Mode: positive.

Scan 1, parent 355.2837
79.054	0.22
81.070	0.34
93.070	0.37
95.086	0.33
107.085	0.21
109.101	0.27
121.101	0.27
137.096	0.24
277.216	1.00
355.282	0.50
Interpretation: C21H39O4+; most likely C21H38O4 as [M+H]+. No structure assigned. Confidence 0.91. It comes off at 13.8 min.
Annotated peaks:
79.054 = C6H7+
81.070 = C6H9+
93.070 = C7H9+
95.086 = C7H11+
107.085 = C8H11+
109.101 = C8H13+
121.101 = C9H13+
137.096 = C9H13O+
277.216 = C18H29O2+ (C3H10O2 lost)
355.282 = C21H39O4+ precursor

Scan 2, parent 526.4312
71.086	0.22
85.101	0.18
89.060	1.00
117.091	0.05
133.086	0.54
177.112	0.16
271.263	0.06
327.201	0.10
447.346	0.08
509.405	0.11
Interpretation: C27H60NO8+; most likely C27H56O8 as [M+NH4]+. No structure assigned. Confidence 0.94. It comes off at 13.8 min.
Annotated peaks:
71.086 = C5H11+
85.101 = C6H13+
117.091 = C6H13O2+
271.263 = C17H35O2+
327.201 = C14H31O8+ (C13H29N lost)
509.405 = C27H57O8+ (NH3 lost)
Structure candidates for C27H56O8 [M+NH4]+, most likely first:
CCCCCCCCCCCCCOCCOCCOCCOCCOCCOCCOCCO: 0.19
CCCCCCCCCCCC(C)OCCOCCOCCOCCOCCOCCOCCO (in silico): 0.10
something else: 0.71

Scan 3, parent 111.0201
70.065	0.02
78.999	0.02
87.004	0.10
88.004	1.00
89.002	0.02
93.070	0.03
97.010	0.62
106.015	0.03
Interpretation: Unknown. It comes off at 13.8 min.

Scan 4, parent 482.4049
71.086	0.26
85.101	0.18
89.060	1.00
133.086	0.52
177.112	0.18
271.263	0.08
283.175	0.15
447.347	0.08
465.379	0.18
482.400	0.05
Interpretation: C25H56NO7+; most likely C25H52O7 as [M+NH4]+. No structure assigned. Class: Organooxygen compounds. Confidence 0.97. It comes off at 13.9 min.
Annotated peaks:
71.086 = C5H11+
85.101 = C6H13+
283.175 = C12H27O7+ (C13H29N lost)
465.379 = C25H53O7+ (NH3 lost)
482.400 = C25H56NO7+ precursor
Structure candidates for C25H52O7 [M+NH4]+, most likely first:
CCCCCCCCCCCCCOCCOCCOCCOCCOCCOCCO: 0.30
CC(C)CCCCCCCCCCOCCOCCOCCOCCOCCOCCO: 0.11
something else: 0.59

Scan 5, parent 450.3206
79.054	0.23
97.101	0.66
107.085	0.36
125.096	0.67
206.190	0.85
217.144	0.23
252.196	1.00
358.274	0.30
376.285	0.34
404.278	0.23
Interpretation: Composition C26H44NO5+; not identified further. Confidence 1.00. It comes off at 13.9 min.
Annotated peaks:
79.054 = C6H7+
97.101 = C7H13+
107.085 = C8H11+
125.096 = C8H13O+
206.190 = C14H24N+
217.144 = C11H21O4+
252.196 = C15H26NO2+ (C11H18O3 lost)
358.274 = C23H36NO2+ (C3H8O3 lost)
376.285 = C23H38NO3+ (C3H6O2 lost)

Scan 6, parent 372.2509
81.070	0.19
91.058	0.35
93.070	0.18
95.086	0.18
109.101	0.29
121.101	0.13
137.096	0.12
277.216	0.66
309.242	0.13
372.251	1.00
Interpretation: C21H35NNaO3+; most likely C21H35NO3 as [M+Na]+. No structure assigned. Another ion of the same compound would help confirm this. Confidence 0.91. It comes off at 13.9 min.
Annotated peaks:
81.070 = C6H9+
93.070 = C7H9+
95.086 = C7H11+
109.101 = C8H13+
121.101 = C9H13+
137.096 = C9H13O+
277.216 = C18H29O2+ (C3H6NNaO lost)
309.242 = C19H33O3+ (C2H2NNa lost)
372.251 = C21H35NNaO3+ precursor

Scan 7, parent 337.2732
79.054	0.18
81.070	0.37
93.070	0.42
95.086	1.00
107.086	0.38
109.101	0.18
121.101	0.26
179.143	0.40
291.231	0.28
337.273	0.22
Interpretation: Level 3: related to FA 20:2, with +CO (+27.9949 Da). Ion C21H37O3+, neutral C21H36O3. Treat the relationship as a lead only. It comes off at 13.9 min.
Annotated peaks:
79.054 = C6H7+
81.070 = C6H9+
93.070 = C7H9+
95.086 = C7H11+
107.086 = C8H11+
109.101 = C8H13+
121.101 = C9H13+
179.143 = C12H19O+ (C9H18O2 lost)
337.273 = C21H37O3+ precursor

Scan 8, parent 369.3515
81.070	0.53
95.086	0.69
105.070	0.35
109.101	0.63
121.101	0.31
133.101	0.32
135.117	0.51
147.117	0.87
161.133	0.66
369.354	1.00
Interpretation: Composition C27H45+; not identified further. Confidence 1.00. It comes off at 14.0 min.
Annotated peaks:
81.070 = C6H9+
95.086 = C7H11+
105.070 = C8H9+
109.101 = C8H13+
121.101 = C9H13+
133.101 = C10H13+
135.117 = C10H15+
147.117 = C11H15+
161.133 = C12H17+
369.354 = C27H45+ precursor

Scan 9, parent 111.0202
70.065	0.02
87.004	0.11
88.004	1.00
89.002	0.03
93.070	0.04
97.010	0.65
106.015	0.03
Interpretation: Not annotated. It comes off at 14.0 min.

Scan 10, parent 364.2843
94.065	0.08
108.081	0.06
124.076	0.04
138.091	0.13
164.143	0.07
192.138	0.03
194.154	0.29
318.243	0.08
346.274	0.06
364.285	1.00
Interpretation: Composition C22H38NO3+; not identified further. Confidence 1.00. It comes off at 14.0 min.
Annotated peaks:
94.065 = C6H8N+
108.081 = C7H10N+
124.076 = C7H10NO+
138.091 = C8H12NO+
164.143 = C11H18N+
192.138 = C12H18NO+ (C10H20O2 lost)
194.154 = C12H20NO+ (C10H18O2 lost)
318.243 = C20H32NO2+ (C2H6O lost)
346.274 = C22H36NO2+ (H2O lost)
364.285 = C22H38NO3+ precursor

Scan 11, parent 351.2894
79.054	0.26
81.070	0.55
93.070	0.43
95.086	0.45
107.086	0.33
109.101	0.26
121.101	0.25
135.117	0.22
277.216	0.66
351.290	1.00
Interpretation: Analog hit: FA 18:3;O | [M+H]+ | delta +56.0626 | +C4H8. So [M+H]+ of C22H38O3. Treat the relationship as a lead only. It comes off at 14.1 min.
Annotated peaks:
79.054 = C6H7+
81.070 = C6H9+
93.070 = C7H9+
95.086 = C7H11+
107.086 = C8H11+
109.101 = C8H13+
121.101 = C9H13+
135.117 = C10H15+
277.216 = C18H29O2+ (C4H10O lost)
351.290 = C22H39O3+ precursor

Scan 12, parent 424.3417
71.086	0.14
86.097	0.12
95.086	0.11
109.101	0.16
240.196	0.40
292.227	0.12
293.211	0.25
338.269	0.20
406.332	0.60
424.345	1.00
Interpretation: No annotation. It comes off at 14.1 min.

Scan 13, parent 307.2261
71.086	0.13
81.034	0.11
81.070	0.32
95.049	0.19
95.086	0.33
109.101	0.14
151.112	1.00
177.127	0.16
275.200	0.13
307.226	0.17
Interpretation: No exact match. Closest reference: FA 18:3;O ([M+H]+ 295.2268), shifted by +12.0000 (+C). Ion C19H31O3+, neutral C19H30O3. Treat the relationship as a lead only. It comes off at 14.1 min.
Annotated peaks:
71.086 = C5H11+
81.034 = C5H5O+
81.070 = C6H9+
95.049 = C6H7O+
95.086 = C7H11+
109.101 = C8H13+ (C11H18O3 lost)
151.112 = C10H15O+ (C9H16O2 lost)
177.127 = C12H17O+ (C7H14O2 lost)
307.226 = C19H31O3+ precursor

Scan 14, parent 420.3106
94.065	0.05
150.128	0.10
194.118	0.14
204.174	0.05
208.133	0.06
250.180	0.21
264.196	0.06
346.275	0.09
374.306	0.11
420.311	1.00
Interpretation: Composition C25H42NO4+; not identified further. Confidence 0.99. It comes off at 14.2 min.
Annotated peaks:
94.065 = C6H8N+
150.128 = C10H16N+
194.118 = C11H16NO2+
204.174 = C14H22N+
208.133 = C12H18NO2+
250.180 = C15H24NO2+ (C10H18O2 lost)
264.196 = C16H26NO2+ (C9H16O2 lost)
346.275 = C22H36NO2+ (C3H6O2 lost)
374.306 = C24H40NO2+ (CH2O2 lost)
420.311 = C25H42NO4+ precursor

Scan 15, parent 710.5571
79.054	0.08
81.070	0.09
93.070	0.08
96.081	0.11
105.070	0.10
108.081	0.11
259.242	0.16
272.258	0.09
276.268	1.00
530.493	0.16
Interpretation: Composition C41H76NO8+; not identified further. Class: Sphingolipids. Confidence 0.95. It comes off at 14.2 min.
Annotated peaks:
79.054 = C6H7+
81.070 = C6H9+
93.070 = C7H9+
96.081 = C6H10N+
105.070 = C8H9+
108.081 = C7H10N+
259.242 = C19H31+
272.258 = C16H34NO2+
276.268 = C19H34N+
530.493 = C35H64NO2+ (C6H12O6 lost)

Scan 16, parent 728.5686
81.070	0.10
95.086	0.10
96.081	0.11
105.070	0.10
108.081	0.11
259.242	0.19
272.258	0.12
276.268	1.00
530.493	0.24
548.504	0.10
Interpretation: Lipid HexCer 35:2;O3 (C41H77NO9, [M+H]+); chains and positions are not fixed. Confidence 0.92. It comes off at 14.2 min.
Annotated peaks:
81.070 = C6H9+
95.086 = C7H11+
96.081 = C6H10N+
105.070 = C8H9+
108.081 = C7H10N+
259.242 = C19H31+
272.258 = C16H34NO2+
276.268 = C19H34N+
530.493 = C35H64NO2+ (C6H14O7 lost)
548.504 = C35H66NO3+ (C6H12O6 lost)

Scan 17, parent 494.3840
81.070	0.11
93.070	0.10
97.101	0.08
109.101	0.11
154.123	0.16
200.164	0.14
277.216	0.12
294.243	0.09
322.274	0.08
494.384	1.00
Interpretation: Tentative composition C29H52NO5+. Confidence 0.63. It comes off at 14.2 min.
Annotated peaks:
81.070 = C6H9+
93.070 = C7H9+
97.101 = C7H13+
109.101 = C8H13+
154.123 = C9H16NO+
200.164 = C11H22NO2+
277.216 = C18H29O2+
294.243 = C18H32NO2+
322.274 = C20H36NO2+ (C9H16O3 lost)
494.384 = C29H52NO5+ precursor

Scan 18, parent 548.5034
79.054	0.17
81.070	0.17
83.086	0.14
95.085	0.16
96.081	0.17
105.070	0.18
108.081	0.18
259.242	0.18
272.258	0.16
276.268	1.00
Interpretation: Composition C35H66NO3+; not identified further. Confidence 1.00. It comes off at 14.2 min.
Annotated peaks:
79.054 = C6H7+
81.070 = C6H9+
83.086 = C6H11+
95.085 = C7H11+
96.081 = C6H10N+
105.070 = C8H9+
108.081 = C7H10N+
259.242 = C19H31+
272.258 = C16H34NO2+
276.268 = C19H34N+

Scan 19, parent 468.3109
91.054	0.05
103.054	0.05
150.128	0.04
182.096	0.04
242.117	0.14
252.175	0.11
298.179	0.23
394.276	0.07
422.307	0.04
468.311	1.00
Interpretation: C29H42NO4+; most likely C29H41NO4 as [M+H]+. No structure assigned. Confidence 0.82. It comes off at 14.2 min.
Annotated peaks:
91.054 = C7H7+
103.054 = C8H7+
150.128 = C10H16N+
182.096 = C13H12N+
242.117 = C15H16NO2+
252.175 = C18H22N+
298.179 = C19H24NO2+ (C10H18O2 lost)
394.276 = C26H36NO2+ (C3H6O2 lost)
422.307 = C28H40NO2+ (CH2O2 lost)
468.311 = C29H42NO4+ precursor

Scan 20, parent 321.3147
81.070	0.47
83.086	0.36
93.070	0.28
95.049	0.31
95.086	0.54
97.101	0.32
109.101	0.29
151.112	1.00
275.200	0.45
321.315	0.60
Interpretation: Composition C22H41O+; not identified further. Confidence 0.97. It comes off at 14.3 min.
Annotated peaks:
81.070 = C6H9+
83.086 = C6H11+
93.070 = C7H9+
95.049 = C6H7O+
95.086 = C7H11+
97.101 = C7H13+
109.101 = C8H13+
151.112 = C10H15O+ (C12H26 lost)
321.315 = C22H41O+ precursor

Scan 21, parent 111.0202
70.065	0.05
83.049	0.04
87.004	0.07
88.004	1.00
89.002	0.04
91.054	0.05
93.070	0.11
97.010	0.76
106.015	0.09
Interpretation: No annotation. It comes off at 14.3 min.

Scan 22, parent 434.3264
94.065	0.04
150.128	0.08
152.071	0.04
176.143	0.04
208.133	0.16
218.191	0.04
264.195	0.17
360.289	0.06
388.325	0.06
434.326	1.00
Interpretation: Tentative composition C26H44NO4+. Confidence 0.88. It comes off at 14.3 min.
Annotated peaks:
94.065 = C6H8N+
150.128 = C10H16N+
152.071 = C8H10NO2+
176.143 = C12H18N+
208.133 = C12H18NO2+
218.191 = C15H24N+
264.195 = C16H26NO2+ (C10H18O2 lost)
360.289 = C23H38NO2+ (C3H6O2 lost)
434.326 = C26H44NO4+ precursor

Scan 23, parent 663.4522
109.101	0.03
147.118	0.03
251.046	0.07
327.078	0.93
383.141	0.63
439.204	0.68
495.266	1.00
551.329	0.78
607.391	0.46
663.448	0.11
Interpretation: No annotation. It comes off at 14.4 min.

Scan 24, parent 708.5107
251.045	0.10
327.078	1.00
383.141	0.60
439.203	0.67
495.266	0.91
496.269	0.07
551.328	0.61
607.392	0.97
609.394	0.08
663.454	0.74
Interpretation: Not annotated. It comes off at 14.5 min.

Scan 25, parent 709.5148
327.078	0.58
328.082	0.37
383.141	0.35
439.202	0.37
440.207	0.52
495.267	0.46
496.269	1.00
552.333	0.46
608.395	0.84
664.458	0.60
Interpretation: No confident match or formula. It comes off at 14.5 min.

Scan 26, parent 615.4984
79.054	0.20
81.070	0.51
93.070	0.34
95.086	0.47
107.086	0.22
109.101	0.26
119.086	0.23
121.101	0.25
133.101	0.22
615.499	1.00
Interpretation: Composition C39H67O5+; not identified further. Confidence 0.99. It comes off at 14.5 min.
Annotated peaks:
79.054 = C6H7+
81.070 = C6H9+
93.070 = C7H9+
95.086 = C7H11+
107.086 = C8H11+
109.101 = C8H13+
119.086 = C9H11+
121.101 = C9H13+
133.101 = C10H13+
615.499 = C39H67O5+ precursor

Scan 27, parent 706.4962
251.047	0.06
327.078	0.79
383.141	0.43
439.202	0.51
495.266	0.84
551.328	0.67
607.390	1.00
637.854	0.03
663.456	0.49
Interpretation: No confident match or formula. It comes off at 14.6 min.

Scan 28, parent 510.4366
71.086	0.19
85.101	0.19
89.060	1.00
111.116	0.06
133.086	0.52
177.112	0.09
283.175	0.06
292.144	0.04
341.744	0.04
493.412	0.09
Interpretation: C27H60NO7+; most likely C27H56O7 as [M+NH4]+. No structure assigned. Confidence 0.95. It comes off at 14.7 min.
Annotated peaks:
71.086 = C5H11+
85.101 = C6H13+
111.116 = C8H15+
283.175 = C12H27O7+
493.412 = C27H57O7+ (NH3 lost)
Structure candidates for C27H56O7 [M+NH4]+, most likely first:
CCCCCCCCCCCCCCCOCCOCCOCCOCCOCCOCCO: 0.50
something else: 0.50

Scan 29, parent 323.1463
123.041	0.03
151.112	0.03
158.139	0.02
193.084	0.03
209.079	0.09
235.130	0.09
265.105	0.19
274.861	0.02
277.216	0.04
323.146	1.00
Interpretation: C15H24NaO6+; most likely C15H24O6 as [M+Na]+. No structure assigned. Confidence 0.96. It comes off at 15.0 min.
Annotated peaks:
123.041 = C5H8NaO2+
151.112 = C10H15O+ (C5H9NaO5 lost)
193.084 = C9H14NaO3+ (C6H10O3 lost)
209.079 = C9H14NaO4+ (C6H10O2 lost)
235.130 = C12H20NaO3+ (C3H4O3 lost)
265.105 = C12H18NaO5+ (C3H6O lost)
323.146 = C15H24NaO6+ precursor
Structure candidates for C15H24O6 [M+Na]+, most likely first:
C=CCOC1C(C2COC(C)(C)O2)OC2OC(C)(C)OC21: 0.06
C=CCC1(O)C(C2COC(C)(C)O2)OC2OC(C)(C)OC21: 0.06
C=CC1(O)C2OC(C)(C)OC2OC1(C)C1COC(C)(C)O1: 0.03
something else: 0.85

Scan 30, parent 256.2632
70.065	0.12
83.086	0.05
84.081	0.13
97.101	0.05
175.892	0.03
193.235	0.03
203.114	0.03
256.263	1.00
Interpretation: C16H34NO+; most likely C16H33NO as [M+H]+. No structure assigned. Confidence 0.91. It comes off at 15.1 min.
Annotated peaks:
70.065 = C4H8N+ (C12H26O lost)
83.086 = C6H11+ (C10H23NO lost)
84.081 = C5H10N+ (C11H24O lost)
97.101 = C7H13+ (C9H21NO lost)
256.263 = C16H34NO+ precursor
Structure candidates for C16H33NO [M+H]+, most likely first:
1-aminohexadec-3-en-2-ol, CCCCCCCCCCCCC=CC(O)CN: 0.09
2-(tetradec-1-enylamino)ethanol, CCCCCCCCCCCCC=CNCCO: 0.03
something else: 0.88

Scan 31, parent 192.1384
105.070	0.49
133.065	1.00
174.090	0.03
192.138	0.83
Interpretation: Composition C12H18NO+; not identified further. Confidence 1.00. It comes off at 15.3 min.
Annotated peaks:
105.070 = C8H9+ (C4H9NO lost)
133.065 = C9H9O+ (C3H9N lost)
192.138 = C12H18NO+ precursor
Structure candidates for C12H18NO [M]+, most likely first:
trimethyl-[2-(4-methylphenyl)-2-oxoethyl]azanium, Cc1ccc(C(=O)C[N+](C)(C)C)cc1: 0.39
something else: 0.61

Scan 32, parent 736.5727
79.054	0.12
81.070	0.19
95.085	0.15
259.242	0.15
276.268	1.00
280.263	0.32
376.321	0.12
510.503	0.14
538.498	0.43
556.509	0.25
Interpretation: C43H78NO8+; most likely C43H77NO8 as [M+H]+. No structure assigned. Confidence 0.93. It comes off at 15.5 min.
Annotated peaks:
79.054 = C6H7+
81.070 = C6H9+
95.085 = C7H11+
259.242 = C19H31+
276.268 = C19H34N+
280.263 = C18H34NO+
376.321 = C24H42NO2+
510.503 = C36H64N+
538.498 = C37H64NO+ (C6H14O7 lost)
556.509 = C37H66NO2+ (C6H12O6 lost)

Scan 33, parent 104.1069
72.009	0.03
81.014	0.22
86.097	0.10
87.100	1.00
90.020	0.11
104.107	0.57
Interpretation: Not annotated. It comes off at 15.5 min.

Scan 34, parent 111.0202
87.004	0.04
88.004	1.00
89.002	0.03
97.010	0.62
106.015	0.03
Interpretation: No annotation. It comes off at 15.5 min.

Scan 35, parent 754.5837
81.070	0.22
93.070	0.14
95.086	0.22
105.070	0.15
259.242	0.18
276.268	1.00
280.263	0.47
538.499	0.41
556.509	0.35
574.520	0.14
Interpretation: C43H80NO9+; most likely C43H79NO9 as [M+H]+. No structure assigned. Confidence 0.92. It comes off at 15.5 min.
Annotated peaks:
81.070 = C6H9+
93.070 = C7H9+
95.086 = C7H11+
105.070 = C8H9+
259.242 = C19H31+
276.268 = C19H34N+
280.263 = C18H34NO+
556.509 = C37H66NO2+ (C6H14O7 lost)
574.520 = C37H68NO3+ (C6H12O6 lost)

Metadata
Source: Solanum lycopersicum
Acquired on: Q Exactive
Study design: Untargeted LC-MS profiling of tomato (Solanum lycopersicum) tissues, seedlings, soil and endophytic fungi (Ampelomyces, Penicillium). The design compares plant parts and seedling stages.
Run details: material: Roots; method: Scherzo column, positive ESI, Q Exactive; extract: methanol-water (1:1)
Data set: Tomato Endophyte Positive Mode
